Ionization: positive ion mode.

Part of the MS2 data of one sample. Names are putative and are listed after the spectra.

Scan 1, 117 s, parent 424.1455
84.0453 (28) <C4H6NO+>
96.8608 (4)
102.0557 (16) <C4H8NO2+>
130.0503 (34) <C5H8NO3+>
148.0609 (100) <C5H10NO4+>
Scan 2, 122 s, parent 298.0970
61.0117 (5) <C2H5S+>
136.0622 (100) <C5H6N5+ protonated adenine>
298.0975 (11) <precursor>
Scan 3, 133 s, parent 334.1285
73.0002 (3)
91.0551 (4) <C7H7+>
96.8628 (5)
119.0497 (5) <C8H7O+>
135.0443 (10) <C8H7O2+>
137.0599 (100) <C8H9O2+>
139.0390 (18) <C7H7O3+>
181.0498 (16) <C9H9O4+>
271.0967 (4)
317.1025 (26) <C17H17O6+ loss of NH3>
334.1282 (26) <precursor>
Scan 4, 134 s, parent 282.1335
84.0453 (10) <C4H6NO+>
85.0293 (43) <C4H5O2+>
96.8636 (4)
97.0292 (8) <C5H5O2+>
99.0451 (4)
103.0397 (100) <C4H7O3+>
109.0295 (3)
116.0713 (10) <C5H10NO2+>
120.0816 (6) <C8H10N+>
127.0395 (12) <C6H7O3+>
134.0970 (4) <C9H12N+>
144.0814 (11) <C10H10N+>
145.0501 (19) <C6H9O4+>
162.0919 (20) <C10H12NO+>
163.0611 (4)
204.1022 (8) <C12H14NO2+ loss of C2H6O3>
208.0974 (23) <C11H14NO3+ loss of C3H6O2>
236.1288 (54) <C13H18NO3+ loss of CH2O2>
265.0927 (4)
282.1347 (34) <precursor>
Scan 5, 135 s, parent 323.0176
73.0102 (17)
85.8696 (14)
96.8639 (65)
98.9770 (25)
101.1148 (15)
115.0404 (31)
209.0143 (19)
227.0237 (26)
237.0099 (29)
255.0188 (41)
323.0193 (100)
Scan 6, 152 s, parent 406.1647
76.0229 (6) <C2H6NS+>
81.0710 (9) <C6H9+>
84.0457 (7) <C4H6NO+>
96.8614 (13)
98.0976 (10) <C6H12N+>
113.0428 (3)
116.0175 (6) <C4H6NOS+>
130.0510 (5) <C5H8NO3+>
131.0866 (9) <C10H11+>
144.0123 (4) <C5H6NO2S+>
149.0971 (3)
156.0847 (15) <C8H14NS+>
156.1027 (11) <C8H14NO2+>
157.0694 (4)
162.0225 (15) <C5H8NO3S+>
174.0960 (6) <C8H16NOS+>
191.1083 (5) <C12H15O2+>
209.1181 (29) <C12H17O3+>
216.0699 (3)
259.1119 (100) <C11H19N2O3S+>
331.1342 (3)
406.1664 (17) <precursor>
Scan 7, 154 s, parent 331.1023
81.0343 (4)
109.0291 (3)
127.0394 (100) <C6H7O3+>
187.0603 (4)
Scan 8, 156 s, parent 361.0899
96.8638 (1)
147.0446 (3) <C9H7O2+ coumaroyl acylium>
169.0270 (2) <C9H6NaO2+>
179.0324 (1) <C7H8NaO4+>
197.0432 (1) <C7H10NaO5+>
215.0533 (7) <C7H12NaO6+>
343.0797 (3) <C16H16NaO7+ loss of H2O>
361.0908 (100) <precursor>
Scan 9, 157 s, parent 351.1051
96.8612 (2)
185.0427 (7) <C6H10NaO5+>
189.0527 (21) <C9H10NaO3+>
203.0530 (2) <C6H12NaO6+>
351.1059 (100) <precursor>
Scan 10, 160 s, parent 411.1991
96.8613 (1)
203.0533 (7) <C6H12NaO6+>
231.1365 (2) <C13H20NaO2+>
411.2018 (100) <precursor>
Scan 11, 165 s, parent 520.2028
57.0347 (10)
71.0502 (65) <C4H7O+>
75.0452 (5)
83.0502 (23) <C5H7O+>
85.0294 (100) <C4H5O2+>
96.8576 (5)
96.8645 (8)
97.0295 (4) <C5H5O2+>
111.0450 (9) <C6H7O2+>
127.0403 (4) <C6H7O3+>
129.0553 (52) <C6H9O3+>
147.0659 (12) <C6H11O4+>
163.0398 (5)
177.0553 (97) <C10H9O3+>
195.0659 (58) <C10H11O4+>
243.1035 (3)
287.0926 (12)
305.1029 (9)
309.1192 (4) <C12H21O9+>
323.1133 (12) <C16H19O7+>
Scan 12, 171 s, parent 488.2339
57.0348 (5)
69.0345 (19) <C4H5O+>
71.0866 (34) <C5H11+>
81.0710 (5) <C6H9+>
85.0293 (12) <C4H5O2+>
87.0450 (20) <C4H7O2+>
96.8582 (7)
96.8652 (6)
97.0293 (23) <C5H5O2+>
99.0812 (18) <C6H11O+>
109.0656 (12) <C7H9O+>
115.0396 (35) <C5H7O3+>
117.0917 (61) <C6H13O2+>
133.0502 (14) <C5H9O4+>
141.0914 (100) <C8H13O2+>
159.1020 (19) <C8H15O3+>
177.1128 (82) <C8H17O4+>
Scan 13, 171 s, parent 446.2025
96.8633 (4)
163.0395 (100) <C9H7O3+>
181.0499 (9) <C9H9O4+>
307.0826 (4)
325.0930 (18)
446.2037 (6) <precursor>
Scan 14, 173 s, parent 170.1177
55.0554 (42) <C4H7+>
57.0711 (9)
67.0553 (22) <C5H7+>
69.0348 (10) <C4H5O+>
69.0710 (6) <C5H9+>
79.0552 (42) <C6H7+ loss of C3H9NO2>
81.0709 (15) <C6H9+ loss of C3H7NO2>
83.0865 (64) <C6H11+ loss of C3H5NO2>
86.0612 (10) <C4H8NO+ loss of C5H8O>
93.0708 (15) <C7H9+ loss of C2H7NO2>
96.8634 (6)
97.1021 (100) <C7H13+ loss of C2H3NO2>
100.1128 (12) <C6H14N+ loss of C3H2O2>
107.0863 (81) <C8H11+ loss of CH5NO2>
109.1020 (8)
124.1127 (35) <C8H14N+ loss of CH2O2>
125.0968 (81) <C8H13O+ loss of CH3NO>
135.0810 (33) <C9H11O+ loss of H2O + NH3>
142.1232 (22)
152.1078 (14)
153.0916 (16)
170.1181 (44) <precursor>
Scan 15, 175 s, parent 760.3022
81.0344 (6) <C5H5O+>
85.0292 (3) <C4H5O2+>
96.8597 (6)
107.0500 (4) <C7H7O+>
117.0706 (4) <C9H9+>
145.0651 (20) <C10H9O+>
167.0706 (25) <C9H11O3+>
173.0601 (58) <C11H9O2+>
187.0762 (6) <C12H11O2+>
190.0628 (21) <C11H10O3+•>
203.0709 (6) <C12H11O3+>
205.0864 (100) <C12H13O3+>
217.0863 (35) <C13H13O3+>
219.1021 (3) <C13H15O3+>
235.0972 (22) <C13H15O4+>
247.0975 (5) <C14H15O4+>
265.1075 (88) <C14H17O5+>
330.1123 (7)
383.1504 (8) <C22H23O6+>
401.1604 (25) <C22H25O7+>
Scan 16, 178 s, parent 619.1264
56.0046 (4)
96.8603 (7)
110.9047 (4)
155.0319 (4) <C5H8NaO4+>
166.1080 (4)
185.0442 (4)
246.7435 (4)
247.9289 (4)
267.8980 (4)
317.0849 (100) <C11H18NaO9+>
317.1190 (7) <C21H17O3+>
445.1797 (4)
619.1272 (66) <precursor>
Scan 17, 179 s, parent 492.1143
117.0344 (3)
135.0448 (6) <C8H7O2+>
145.0292 (9) <C9H5O2+>
163.0398 (100) <C9H7O3+>
295.0464 (8) <C13H11O8+>
Scan 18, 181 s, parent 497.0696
96.8612 (12)
135.0449 (5) <C8H7O2+ (*C=Cc1ccc(O)c(O)c1)>
145.0294 (5) <C9H5O2+>
163.0397 (48) <C9H7O3+ caffeoyl acylium>
173.0065 (38) <C4H6NaO6+>
185.0219 (63) <C9H6NaO3+>
335.0388 (100) <C13H12NaO9+>
497.0711 (28) <precursor>
Scan 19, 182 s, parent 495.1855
55.0184 (3) <C3H3O+>
55.0208 (4)
96.8621 (19)
229.1211 (11) <C13H18NaO2+>
231.1367 (6) <C13H20NaO2+>
245.0643 (8) <C8H14NaO7+>
247.1301 (3)
271.0450 (2)
287.0383 (4) <C9H12NaO9+>
289.0544 (65) <C9H14NaO9+>
495.1862 (100) <precursor>
Scan 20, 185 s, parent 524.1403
85.0294 (6) <C4H5O2+>
303.0509 (100) <C15H11O7+>
479.0844 (7) <C21H19O13+ loss of C2H7N>
Scan 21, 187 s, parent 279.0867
69.0346 (46) <C4H5O+>
96.8607 (4)
97.0293 (82) <C5H5O2+>
115.0397 (81) <C5H7O3+>
119.0499 (10) <C8H7O+>
147.0446 (100) <C9H7O2+>
165.0553 (27) <C9H9O3+>
279.0881 (31) <precursor>
Scan 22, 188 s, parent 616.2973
96.8607 (19)
107.0504 (29) <C7H7O+>
115.0191 (8)
133.0300 (9) <C8H5O2+>
135.0813 (18) <C9H11O+>
137.0609 (11) <C8H9O2+>
151.0756 (10) <C9H11O2+>
161.0610 (11) <C10H9O2+>
163.0761 (90) <C10H11O2+>
167.0711 (44) <C9H11O3+>
181.0869 (19) <C10H13O3+>
193.0872 (37) <C11H13O3+>
195.1023 (100) <C11H15O3+>
211.0977 (64) <C11H15O4+>
213.1131 (41) <C11H17O4+>
221.8076 (9)
321.1367 (12) <C20H19NO3+•>
373.1528 (16) <C17H25O9+>
408.8277 (9)
523.6773 (9)
Scan 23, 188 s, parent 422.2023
85.0292 (4)
96.8621 (9)
99.0451 (6) <C5H7O2+>
107.0496 (4)
109.1022 (11) <C8H13+>
133.1019 (5) <C10H13+>
137.0965 (40) <C9H13O+>
143.0861 (7) <C11H11+>
147.0811 (11) <C10H11O+>
161.0966 (73) <C11H13O+>
165.0916 (75) <C10H13O2+>
179.1075 (7) <C11H15O2+>
189.0914 (23) <C12H13O2+>
207.1021 (100) <C12H15O3+>
225.1132 (58) <C12H17O4+>
243.1233 (12) <C12H19O5+>
Scan 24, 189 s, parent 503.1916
85.0293 (3) <C4H5O2+>
96.8610 (14)
137.0600 (100) <C8H9O2+>
161.0600 (16) <C10H9O2+>
175.0757 (28) <C11H11O2+>
187.0759 (9) <C12H11O2+>
199.0758 (9) <C13H11O2+>
219.0804 (8) <C16H11O+>
247.0773 (4) <C17H11O2+>
251.1071 (17) <C17H15O2+>
259.0767 (5) <C18H11O2+>
263.1074 (4) <C18H15O2+>
279.1028 (13) <C18H15O3+>
291.1017 (11) <C19H15O3+>
311.1284 (37) <C19H19O4+>
323.1285 (22) <C20H19O4+>
341.1412 (4)
Scan 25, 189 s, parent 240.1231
96.0819 (6) <C6H10N+>
124.0763 (100) <C7H10NO+>
222.1134 (5) <C12H16NO3+ loss of H2O>
240.1238 (17) <precursor>

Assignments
1 (424.1455): Best ion formula, uncertain: C16H26NO12+.
2 (298.0970): C11H15N5O3S, seen as [M+H]+. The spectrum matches 5'-methylthioadenosine, CSCC1OC(n2cnc3c(N)ncnc32)C(O)C1O (MSI level 2).
3 (334.1285): Ion formula C17H20NO6+; adduct and structure open.
4 (282.1335): Ion C14H20NO5+, likely [M+H]+ of C14H19NO5; structure open.
Ranked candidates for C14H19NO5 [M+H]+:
O=C(O)CCCC(NCC(O)c1ccccc1)C(=O)O, p=0.21
OCC1OC(N2CCc3ccccc32)C(O)C(O)C1O, p=0.05
not listed, p=0.74
5 (323.0176): Not annotated.
6 (406.1647): Ion C16H28N3O7S+, likely [M+H]+ of C16H27N3O7S; structure open. Class: Carboxylic acids and derivatives.
Ranked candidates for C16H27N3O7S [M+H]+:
CCCC(CC=O)SCC(NC(=O)CCC(N)C(=O)O)C(=O)NCC(=O)O, p=0.37
not listed, p=0.63
7 (331.1023): Ion formula C14H19O9+; adduct and structure open.
Ranked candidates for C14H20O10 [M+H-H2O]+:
CC(=O)OCC1OC(O)C(OC(C)=O)C(OC(C)=O)C1OC(C)=O, p=0.18
not listed, p=0.82
8 (361.0899): 1,3,4-trihydroxy-5-[(E)-3-(4-hydroxyphenyl)prop-2-enoyl]oxycyclohexane-1-carboxylic acid, C16H18O8, [M+Na]+, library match (level 2). SMILES O=C(C=Cc1ccc(O)cc1)OC1CC(O)(C(=O)O)CC(O)C1O
9 (351.1051): Ion C15H20NaO8+, likely [M+Na]+ of C15H20O8; structure open.
10 (411.1991): Ion formula C19H32NaO8+; adduct and structure open.
Ranked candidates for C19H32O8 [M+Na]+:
Rehmaionoside C, CC(=O)C=CC1(O)C(C)(C)CCCC1(C)OC1OC(CO)C(O)C(O)C1O, p=0.27
CC(=O)CCC1=C(C)C(OC2OC(CO)C(O)C(O)C2O)C(O)CC1(C)C, p=0.15
CC1=C(CCC(C)O)C(C)(C)C(OC2OC(CO)C(O)C(O)C2O)CC1=O, p=0.07
not listed, p=0.51
11 (520.2028): Level 3: related to the [M+NH4]+ ion of Teucardoside, CC1=CC(=O)C2(OC3OC(C)C(O)C(O)C3O)C=COC(OC3OC(CO)C(O)C(O)C3O)C12, with +C (+12.0000 Da). That gives C22H30O13 ([M+NH4]+). The link is tentative.
12 (488.2339): Ion C19H38NO13+, likely [M+NH4]+ of C19H34O13; structure open.
13 (446.2025): Ion formula C20H32NO10+; adduct and structure open.
14 (170.1177): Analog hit: Azelaic acid | O=C(O)CCCCCCCC(=O)O | [M+H-H2O]+ | delta -0.9840 | +HN -O. That gives C9H16NO2+. The scaffold is a hypothesis.
15 (760.3022): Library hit: Eleutheroside E; C34H46O18; [M+NH4]+; COc1cc(C2OCC3C(c4cc(OC)c(OC5OC(CO)C(O)C(O)C5O)c(OC)c4)OCC23)cc(OC)c1OC1OC(CO)C(O)C(O)C1O. Isomers are not excluded.
16 (619.1264): Ion formula C26H28NaO16+; adduct and structure open.
Ranked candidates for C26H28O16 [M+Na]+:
O=c1c(O)c(-c2ccc(O)c(O)c2)oc2cc(OC3OC(CO)C(O)C(OC4OCC(O)C(O)C4O)C3O)cc(O)c12, p=0.08
O=c1c(O)c(-c2ccc(O)c(O)c2)oc2cc(OC3OC(COC4OCC(O)C(O)C4O)C(O)C(O)C3O)cc(O)c12, p=0.06
Quercetin-3-O-vicianoside, O=c1c(OC2OC(COC3OCC(O)C(O)C3O)C(O)C(O)C2O)c(-c2ccc(O)c(O)c2)oc2cc(O)cc(O)c12, p=0.05
O=c1c(OC2OC(CO)C(O)C(O)C2OC2OCC(O)(CO)C2O)c(-c2ccc(O)c(O)c2)oc2cc(O)cc(O)c12, p=0.05
Quercetin 3-sambubioside, O=c1c(OC2OC(CO)C(O)C(O)C2OC2OCC(O)C(O)C2O)c(-c2ccc(O)c(O)c2)oc2cc(O)cc(O)c12, p=0.05
not listed, p=0.71
17 (492.1143): Ion formula C22H22NO12+; adduct and structure open.
18 (497.0696): [M+Na]+ of C22H18O12: Chicoric acid, O=C(C=Cc1ccc(O)c(O)c1)OC(C(=O)O)C(OC(=O)C=Cc1ccc(O)c(O)c1)C(=O)O. Class: Carboxylic acids and derivatives.
Ranked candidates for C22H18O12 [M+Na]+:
Chicoric acid, O=C(C=Cc1ccc(O)c(O)c1)OC(C(=O)O)C(OC(=O)C=Cc1ccc(O)c(O)c1)C(=O)O, p=0.92
not listed, p=0.08
19 (495.1855): Ion C22H32NaO11+, likely [M+Na]+ of C22H32O11; structure open.
20 (524.1403): Ion C23H26NO13+, likely [M+NH4]+ of C23H22O13; structure open.
21 (279.0867): Best ion formula, uncertain: C14H15O6+.
22 (616.2973): Ion C29H46NO13+, likely [M+NH4]+ of C29H42O13; structure open.
23 (422.2023): Ion C18H32NO10+, likely [M+NH4]+ of C18H28O10; structure open.
Ranked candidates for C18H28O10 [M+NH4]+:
CC(=CC=CCC(C)C(O)CC(=O)O)C(=O)OC1OC(CO)C(O)C(O)C1O, p=0.06
CC(=CC=CCC(C)C(CC(=O)O)OC1OC(CO)C(O)C(O)C1O)C(=O)O, p=0.04
not listed, p=0.90
24 (503.1916): [M+H-H2O]+, C26H32O11, O(C)c1cc(C2Oc3c(OC)cc(C=CCO)cc3C2CO)ccc1OC1OC(CO)C(O)C(O)C1O, Dehydrodiconiferyl alcohol 4-O-beta-D-glucopyranoside [level 2] A positional isomer or stereoisomer could give the same spectrum.
25 (240.1231): Ion formula C12H18NO4+; adduct and structure open.
